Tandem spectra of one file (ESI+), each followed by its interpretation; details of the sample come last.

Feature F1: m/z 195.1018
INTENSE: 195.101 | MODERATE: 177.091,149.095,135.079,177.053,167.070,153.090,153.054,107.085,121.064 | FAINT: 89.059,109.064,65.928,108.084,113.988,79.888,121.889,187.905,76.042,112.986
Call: Likely formula C11H14O3 ([M+H]+, ion C11H15O3+). RT 18 s.
Assigned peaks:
107.085 C8H11+ (C3H4O3 lost)
109.064 C7H9O+ (C4H6O2 lost)
121.064 C8H9O+ (C3H6O2 lost)
135.079 C9H11O+ (C2H4O2 lost)
149.095 C10H13O+ (CH2O2 lost)
153.054 C8H9O3+ (C3H6 lost)
153.090 C9H13O2+ (C2H2O lost)
167.070 C9H11O3+ (C2H4 lost)
177.091 C11H13O2+ (H2O lost)
195.101 C11H15O3+ (precursor)

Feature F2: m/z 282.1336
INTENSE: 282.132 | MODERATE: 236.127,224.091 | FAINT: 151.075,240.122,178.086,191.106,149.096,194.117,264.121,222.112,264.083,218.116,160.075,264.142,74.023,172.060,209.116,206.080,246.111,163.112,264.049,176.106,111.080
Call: Likely formula C14H19NO5 ([M+H]+, ion C14H20NO5+). Class: Carboxylic acids and derivatives. RT 42 s.
Possible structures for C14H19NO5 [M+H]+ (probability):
CC(=O)C=CC=C(C)C1CNC(C(=O)O)C1CC(=O)O (in silico) (22%)
not listed (78%)
Assigned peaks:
74.023 C2H4NO2+
149.096 C10H13O+
151.075 C9H11O2+
160.075 C10H10NO+
172.060 C7H10NO4+
178.086 C10H12NO2+
191.106 C12H15O2+ (C2H5NO3 lost)
194.117 C11H16NO2+ (C3H4O3 lost)
218.116 C13H16NO2+ (CH2O2 + H2O lost)
222.112 C12H16NO3+ (C2H4O2 lost)
224.091 C11H14NO4+ (C3H6O lost)
236.127 C13H18NO3+ (CH2O2 lost)
240.122 C12H18NO4+ (C2H2O lost)
282.132 C14H20NO5+ (precursor)

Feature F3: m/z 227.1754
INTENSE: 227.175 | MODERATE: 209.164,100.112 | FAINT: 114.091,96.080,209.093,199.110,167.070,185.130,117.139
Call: The ion is C12H23N2O2+. RT 45 s.
Assigned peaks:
96.080 C6H10N+
100.112 C6H14N+
114.091 C6H12NO+
209.164 C12H21N2O+ (H2O lost)
227.175 C12H23N2O2+ (precursor)

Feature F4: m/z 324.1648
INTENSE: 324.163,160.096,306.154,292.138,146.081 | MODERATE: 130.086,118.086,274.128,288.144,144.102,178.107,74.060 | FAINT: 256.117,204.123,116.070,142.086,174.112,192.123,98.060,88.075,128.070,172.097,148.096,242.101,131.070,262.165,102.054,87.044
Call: The ion is C13H26NO8+. Class: Organooxygen compounds. RT 49 s.
Assigned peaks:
74.060 C3H8NO+
87.044 C4H7O2+
88.075 C4H10NO+
98.060 C5H8NO+
102.054 C4H8NO2+
116.070 C5H10NO2+
118.086 C5H12NO2+
128.070 C6H10NO2+
130.086 C6H12NO2+
131.070 C6H11O3+
142.086 C7H12NO2+
144.102 C7H14NO2+
146.081 C6H12NO3+
148.096 C6H14NO3+
160.096 C7H14NO3+
172.097 C8H14NO3+
174.112 C8H16NO3+
178.107 C7H16NO4+
192.123 C8H18NO4+
204.123 C9H18NO4+
242.101 C11H16NO5+ (C2H10O3 lost)
256.117 C12H18NO5+ (CH8O3 lost)
274.128 C12H20NO6+ (CH6O2 lost)
288.144 C13H22NO6+ (2 H2O lost)
292.138 C12H22NO7+ (CH4O lost)
306.154 C13H24NO7+ (H2O lost)
324.163 C13H26NO8+ (precursor)

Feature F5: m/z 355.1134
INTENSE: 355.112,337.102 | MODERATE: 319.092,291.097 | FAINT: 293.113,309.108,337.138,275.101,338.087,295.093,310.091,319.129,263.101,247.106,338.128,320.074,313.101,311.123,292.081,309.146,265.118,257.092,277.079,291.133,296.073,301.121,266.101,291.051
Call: Likely formula C15H18N2O8 ([M+H]+, ion C15H19N2O8+). RT 55 s.
Possible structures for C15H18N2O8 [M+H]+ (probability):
O=C(O)CCCC(NC=CC1=CC(C(=O)O)=NC(C(=O)O)C1)C(=O)O (in silico) (8%)
Nc1c(CC(=O)O)c(N)c(CC(=O)O)c(CC(=O)O)c1CCC(=O)O (4%)
Nc1c(CCC(=O)O)c(CC(=O)O)c(N)c(CC(=O)O)c1CC(=O)O (3%)
not listed (85%)
Assigned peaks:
275.101 C14H15N2O4+ (CH4O4 lost)
291.097 C14H15N2O5+ (CH2O2 + H2O lost)
293.113 C14H17N2O5+ (CH2O3 lost)
309.108 C14H17N2O6+ (CH2O2 lost)
319.092 C15H15N2O6+ (2 H2O lost)
337.102 C15H17N2O7+ (H2O lost)
355.112 C15H19N2O8+ (precursor)

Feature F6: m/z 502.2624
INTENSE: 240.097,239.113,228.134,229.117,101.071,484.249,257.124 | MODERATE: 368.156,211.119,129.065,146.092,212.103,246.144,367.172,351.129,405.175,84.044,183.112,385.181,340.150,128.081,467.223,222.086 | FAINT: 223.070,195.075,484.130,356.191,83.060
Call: Likely formula C20H35N7O8 ([M+H]+, ion C20H36N7O8+). Class: Polypeptides. RT 62 s.
Possible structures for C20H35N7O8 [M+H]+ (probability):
CC(C)C(NC(=O)C(CCC(N)=O)NC(=O)C(CCC(N)=O)NC(=O)C(N)CCC(N)=O)C(=O)O (in silico) (17%)
not listed (83%)
Assigned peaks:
83.060 C4H7N2+
84.044 C4H6NO+
101.071 C4H9N2O+
128.081 C5H10N3O+
129.065 C5H9N2O2+
146.092 C5H12N3O2+
183.112 C9H15N2O2+
195.075 C9H11N2O3+
211.119 C9H15N4O2+
212.103 C9H14N3O3+
222.086 C10H12N3O3+
223.070 C10H11N2O4+
228.134 C10H18N3O3+
229.117 C10H17N2O4+
239.113 C10H15N4O3+
240.097 C10H14N3O4+
246.144 C10H20N3O4+
257.124 C10H17N4O4+
340.150 C15H22N3O6+
356.191 C15H26N5O5+
367.172 C15H23N6O5+
368.156 C15H22N5O6+
385.181 C15H25N6O6+
405.175 C19H25N4O6+ (CH11N3O2 lost)
467.223 C20H31N6O7+ (H2O + NH3 lost)
484.249 C20H34N7O7+ (H2O lost)

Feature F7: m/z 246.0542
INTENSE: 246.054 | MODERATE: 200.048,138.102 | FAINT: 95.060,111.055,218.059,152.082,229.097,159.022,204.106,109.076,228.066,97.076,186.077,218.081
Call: Best formula C8H11N3O4S as [M+H]+; not identified further. RT 72 s.
Assigned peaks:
95.060 C5H7N2+
111.055 C5H7N2O+
138.102 C7H12N3+
152.082 C7H10N3O+ (CH2O3S lost)
159.022 C5H7N2O2S+ (C3H5NO2 lost)
200.048 C7H10N3O2S+ (CH2O2 lost)
218.059 C7H12N3O3S+ (CO lost)
246.054 C8H12N3O4S+ (precursor)

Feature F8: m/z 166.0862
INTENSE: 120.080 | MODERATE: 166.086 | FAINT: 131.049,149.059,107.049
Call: The ion is C9H12NO2+. RT 75 s.
Possible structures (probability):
Cinnamic acid, O=C(O)C=Cc1ccccc1 as [M+NH4]+ (30%)
Phenylalanine, NC(Cc1ccccc1)C(=O)O as [M+H]+ (13%)
not listed (57%)
Assigned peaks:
120.080 C8H10N+ (CH2O2 lost)
131.049 C9H7O+ (H2O + NH3 lost)
166.086 C9H12NO2+ (precursor)

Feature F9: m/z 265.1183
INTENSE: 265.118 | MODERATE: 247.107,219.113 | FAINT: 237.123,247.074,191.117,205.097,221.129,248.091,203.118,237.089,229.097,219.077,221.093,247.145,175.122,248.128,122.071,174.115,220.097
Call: The ion is C13H17N2O4+. RT 81 s.
Assigned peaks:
175.122 C11H15N2+ (C2H2O4 lost)
191.117 C11H15N2O+ (C2H2O3 lost)
203.118 C12H15N2O+ (CH2O3 lost)
205.097 C11H13N2O2+ (C2H4O2 lost)
219.113 C12H15N2O2+ (CH2O2 lost)
221.129 C12H17N2O2+ (CO2 lost)
229.097 C13H13N2O2+ (2 H2O lost)
237.123 C12H17N2O3+ (CO lost)
247.107 C13H15N2O3+ (H2O lost)
248.091 C13H14NO4+ (NH3 lost)
265.118 C13H17N2O4+ (precursor)

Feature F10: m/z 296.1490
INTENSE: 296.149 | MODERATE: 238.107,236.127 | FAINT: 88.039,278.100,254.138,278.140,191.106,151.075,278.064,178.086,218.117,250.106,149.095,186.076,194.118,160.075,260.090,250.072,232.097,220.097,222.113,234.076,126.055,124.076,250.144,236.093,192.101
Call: Best ion formula, uncertain: C15H22NO5+. RT 100 s.
Assigned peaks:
88.039 C3H6NO2+
124.076 C7H10NO+
126.055 C6H8NO2+
149.095 C10H13O+
151.075 C9H11O2+
160.075 C10H10NO+
178.086 C10H12NO2+
186.076 C8H12NO4+
191.106 C12H15O2+
192.101 C11H14NO2+
194.118 C11H16NO2+
218.117 C13H16NO2+ (C2H6O3 lost)
220.097 C12H14NO3+ (C3H8O2 lost)
234.076 C12H12NO4+ (C3H10O lost)
236.127 C13H18NO3+ (C2H4O2 lost)
238.107 C12H16NO4+ (C3H6O lost)
250.106 C13H16NO4+ (C2H6O lost)
250.144 C14H20NO3+ (CH2O2 lost)
254.138 C13H20NO4+ (C2H2O lost)
296.149 C15H22NO5+ (precursor)

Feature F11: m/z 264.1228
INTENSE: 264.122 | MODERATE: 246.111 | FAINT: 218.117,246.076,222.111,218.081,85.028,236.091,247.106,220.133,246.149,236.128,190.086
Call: Likely formula C14H17NO4 ([M+H]+, ion C14H18NO4+). RT 102 s.
Assigned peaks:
85.028 C4H5O2+
190.086 C11H12NO2+ (C3H6O2 lost)
218.081 C12H12NO3+ (C2H6O lost)
218.117 C13H16NO2+ (CH2O2 lost)
220.133 C13H18NO2+ (CO2 lost)
236.091 C12H14NO4+ (C2H4 lost)
236.128 C13H18NO3+ (CO lost)
246.111 C14H16NO3+ (H2O lost)
264.122 C14H18NO4+ (precursor)

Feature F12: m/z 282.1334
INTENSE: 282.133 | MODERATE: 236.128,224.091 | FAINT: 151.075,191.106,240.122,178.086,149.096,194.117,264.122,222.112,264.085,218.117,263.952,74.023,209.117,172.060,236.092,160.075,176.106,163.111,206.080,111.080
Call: Likely formula C14H19NO5 ([M+H]+, ion C14H20NO5+). Class: Carboxylic acids and derivatives. RT 103 s.
Possible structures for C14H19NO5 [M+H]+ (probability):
CC(=O)C=CC=C(C)C1CNC(C(=O)O)C1CC(=O)O (in silico) (22%)
not listed (78%)
Assigned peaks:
74.023 C2H4NO2+
149.096 C10H13O+
151.075 C9H11O2+
178.086 C10H12NO2+
191.106 C12H15O2+ (C2H5NO3 lost)
194.117 C11H16NO2+ (C3H4O3 lost)
209.117 C12H17O3+ (C2H3NO2 lost)
218.117 C13H16NO2+ (CH2O2 + H2O lost)
222.112 C12H16NO3+ (C2H4O2 lost)
224.091 C11H14NO4+ (C3H6O lost)
236.128 C13H18NO3+ (CH2O2 lost)
240.122 C12H18NO4+ (C2H2O lost)
264.122 C14H18NO4+ (H2O lost)
282.133 C14H20NO5+ (precursor)

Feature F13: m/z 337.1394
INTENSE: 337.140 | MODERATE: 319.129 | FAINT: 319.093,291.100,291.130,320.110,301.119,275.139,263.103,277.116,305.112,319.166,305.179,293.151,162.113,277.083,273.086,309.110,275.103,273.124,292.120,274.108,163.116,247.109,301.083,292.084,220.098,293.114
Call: Unknown. RT 105 s.

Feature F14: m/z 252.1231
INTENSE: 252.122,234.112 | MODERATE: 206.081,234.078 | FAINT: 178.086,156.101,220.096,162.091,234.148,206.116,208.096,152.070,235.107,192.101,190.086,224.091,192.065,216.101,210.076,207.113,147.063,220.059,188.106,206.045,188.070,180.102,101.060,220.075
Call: Likely formula C13H17NO4 ([M+H]+, ion C13H18NO4+). RT 111 s.
Assigned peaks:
178.086 C10H12NO2+ (C3H6O2 lost)
206.081 C11H12NO3+ (C2H6O lost)
234.112 C13H16NO3+ (H2O lost)
252.122 C13H18NO4+ (precursor)

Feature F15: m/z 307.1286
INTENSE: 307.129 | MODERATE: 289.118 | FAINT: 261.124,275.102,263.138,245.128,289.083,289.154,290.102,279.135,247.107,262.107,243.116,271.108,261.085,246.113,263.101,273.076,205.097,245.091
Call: The ion is C15H19N2O5+. RT 118 s.
Assigned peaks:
245.128 C14H17N2O2+ (CH2O3 lost)
247.107 C13H15N2O3+ (C2H4O2 lost)
261.085 C13H13N2O4+ (C2H6O lost)
262.107 C14H16NO4+ (CH3NO lost)
263.138 C14H19N2O3+ (CO2 lost)
271.108 C15H15N2O3+ (2 H2O lost)
275.102 C14H15N2O4+ (CH4O lost)
289.118 C15H17N2O4+ (H2O lost)
307.129 C15H19N2O5+ (precursor)

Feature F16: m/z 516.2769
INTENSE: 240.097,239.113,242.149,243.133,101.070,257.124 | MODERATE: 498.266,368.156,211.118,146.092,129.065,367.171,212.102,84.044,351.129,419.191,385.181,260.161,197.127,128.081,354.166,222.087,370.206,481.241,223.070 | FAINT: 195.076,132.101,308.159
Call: Likely formula C21H37N7O8 ([M+H]+, ion C21H38N7O8+). Class: Polypeptides. RT 125 s.
Possible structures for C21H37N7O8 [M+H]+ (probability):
CC(C)CC(NC(=O)C(CCC(N)=O)NC(=O)C(CCC(N)=O)NC(=O)C(N)CCC(N)=O)C(=O)O (in silico) (7%)
CCC(C)C(NC(=O)C(CCC(N)=O)NC(=O)C(CCC(N)=O)NC(=O)C(N)CCC(N)=O)C(=O)O (in silico) (5%)
not listed (88%)
Assigned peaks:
84.044 C4H6NO+
101.070 C4H9N2O+
128.081 C5H10N3O+
129.065 C5H9N2O2+
132.101 C6H14NO2+
146.092 C5H12N3O2+
195.076 C9H11N2O3+
197.127 C10H17N2O2+
211.118 C9H15N4O2+
212.102 C9H14N3O3+
222.087 C10H12N3O3+
223.070 C10H11N2O4+
239.113 C10H15N4O3+
240.097 C10H14N3O4+
242.149 C11H20N3O3+
243.133 C11H19N2O4+
257.124 C10H17N4O4+
260.161 C12H18N7+
308.159 C15H22N3O4+
351.129 C17H21NO7+•
367.171 C15H23N6O5+
368.156 C15H22N5O6+
370.206 C16H28N5O5+
385.181 C15H25N6O6+
419.191 C20H27N4O6+ (CH11N3O2 lost)
498.266 C21H36N7O7+ (H2O lost)

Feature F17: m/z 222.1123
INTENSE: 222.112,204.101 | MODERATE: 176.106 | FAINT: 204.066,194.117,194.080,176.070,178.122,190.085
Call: Likely formula C12H15NO3 ([M+H]+, ion C12H16NO3+). RT 125 s.
Assigned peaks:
176.106 C11H14NO+ (CH2O2 lost)
204.101 C12H14NO2+ (H2O lost)
222.112 C12H16NO3+ (precursor)

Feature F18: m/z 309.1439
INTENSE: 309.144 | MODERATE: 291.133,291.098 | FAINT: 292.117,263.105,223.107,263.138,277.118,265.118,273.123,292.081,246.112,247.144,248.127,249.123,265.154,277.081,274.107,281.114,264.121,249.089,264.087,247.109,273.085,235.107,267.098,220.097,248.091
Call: The ion is C15H21N2O5+. RT 127 s.
Assigned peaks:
220.097 C12H14NO3+ (C3H7NO2 lost)
223.107 C11H15N2O3+ (C4H6O2 lost)
235.107 C12H15N2O3+ (C3H6O2 lost)
246.112 C14H16NO3+ (CH5NO2 lost)
248.091 C13H14NO4+ (C2H7NO lost)
248.127 C14H18NO3+ (CH3NO2 lost)
249.123 C13H17N2O3+ (C2H4O2 lost)
263.138 C14H19N2O3+ (CH2O2 lost)
264.087 C13H14NO5+ (C2H7N lost)
265.118 C13H17N2O4+ (C2H4O lost)
265.154 C14H21N2O3+ (CO2 lost)
273.123 C15H17N2O3+ (2 H2O lost)
274.107 C15H16NO4+ (H2O + NH3 lost)
277.118 C14H17N2O4+ (CH4O lost)
291.133 C15H19N2O4+ (H2O lost)
292.117 C15H18NO5+ (NH3 lost)
309.144 C15H21N2O5+ (precursor)

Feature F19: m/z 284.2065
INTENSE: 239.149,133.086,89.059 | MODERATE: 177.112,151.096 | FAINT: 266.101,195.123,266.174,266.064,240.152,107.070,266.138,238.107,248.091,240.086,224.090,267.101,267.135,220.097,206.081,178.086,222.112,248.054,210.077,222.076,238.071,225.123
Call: Likely formula C12H26O6 ([M+NH4]+, ion C12H30NO6+). Class: Organooxygen compounds. RT 130 s.
Possible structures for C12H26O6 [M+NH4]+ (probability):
3,6,9,12,15-Pentaoxaheptadecan-1-ol, CCOCCOCCOCCOCCOCCO (51%)
not listed (49%)
Assigned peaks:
89.059 C4H9O2+
133.086 C6H13O3+
151.096 C6H15O4+
195.123 C8H19O5+ (C4H11NO lost)
239.149 C10H23O6+ (C2H7N lost)

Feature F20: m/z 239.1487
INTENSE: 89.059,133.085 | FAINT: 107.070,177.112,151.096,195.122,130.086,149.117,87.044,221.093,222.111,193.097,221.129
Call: The ion is C10H23O6+. Possibly formed in the source. RT 130 s.
Assigned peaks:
89.059 C4H9O2+
107.070 C4H11O3+
133.085 C6H13O3+
151.096 C6H15O4+ (C4H8O2 lost)
177.112 C8H17O4+ (C2H6O2 lost)
195.122 C8H19O5+ (C2H4O lost)

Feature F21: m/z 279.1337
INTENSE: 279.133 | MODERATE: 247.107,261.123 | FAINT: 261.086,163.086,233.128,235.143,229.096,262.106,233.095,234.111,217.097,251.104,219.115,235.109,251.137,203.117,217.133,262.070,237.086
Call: The ion is C14H19N2O4+. RT 131 s.
Assigned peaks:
163.086 C9H11N2O+
203.117 C12H15N2O+ (C2H4O3 lost)
217.097 C12H13N2O2+ (C2H6O2 lost)
217.133 C13H17N2O+ (CH2O3 lost)
229.096 C13H13N2O2+ (CH6O2 lost)
233.128 C13H17N2O2+ (CH2O2 lost)
234.111 C13H16NO3+ (CH3NO lost)
235.143 C13H19N2O2+ (CO2 lost)
237.086 C11H13N2O4+ (C3H6 lost)
247.107 C13H15N2O3+ (CH4O lost)
261.123 C14H17N2O3+ (H2O lost)
262.106 C14H16NO4+ (NH3 lost)
279.133 C14H19N2O4+ (precursor)

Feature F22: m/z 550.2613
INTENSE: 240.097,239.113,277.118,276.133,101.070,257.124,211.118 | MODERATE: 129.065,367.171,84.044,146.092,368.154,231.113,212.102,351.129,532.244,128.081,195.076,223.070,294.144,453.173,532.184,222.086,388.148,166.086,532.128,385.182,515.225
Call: Likely formula C24H35N7O8 ([M+H]+, ion C24H36N7O8+). RT 143 s.
Possible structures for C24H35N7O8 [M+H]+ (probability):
NC(=O)CCC(N)C(=O)NC(CCC(N)=O)C(=O)NC(CCC(N)=O)C(=O)NC(Cc1ccccc1)C(=O)O (in silico) (17%)
CC(NC(=O)CN)C(=O)NC(CCC(N)=O)C(=O)NC(CCC(N)=O)C(=O)NC(Cc1ccccc1)C(=O)O (in silico) (3%)
not listed (80%)
Assigned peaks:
84.044 C4H6NO+
101.070 C4H9N2O+
128.081 C5H10N3O+
129.065 C5H9N2O2+
146.092 C5H12N3O2+
166.086 C9H12NO2+
195.076 C9H11N2O3+
211.118 C9H15N4O2+
212.102 C9H14N3O3+
222.086 C10H12N3O3+
223.070 C10H11N2O4+
231.113 C13H15N2O2+
239.113 C10H15N4O3+
240.097 C10H14N3O4+
257.124 C10H17N4O4+
276.133 C14H18N3O3+
294.144 C14H20N3O4+
351.129 C15H19N4O6+
367.171 C15H23N6O5+
385.182 C15H25N6O6+
388.148 C19H22N3O6+
453.173 C21H23N7O5+•
515.225 C24H31N6O7+ (H2O + NH3 lost)

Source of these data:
Source given for the study: environmental samples
Mass spectrometer: LTQ Orbitrap Elite
Study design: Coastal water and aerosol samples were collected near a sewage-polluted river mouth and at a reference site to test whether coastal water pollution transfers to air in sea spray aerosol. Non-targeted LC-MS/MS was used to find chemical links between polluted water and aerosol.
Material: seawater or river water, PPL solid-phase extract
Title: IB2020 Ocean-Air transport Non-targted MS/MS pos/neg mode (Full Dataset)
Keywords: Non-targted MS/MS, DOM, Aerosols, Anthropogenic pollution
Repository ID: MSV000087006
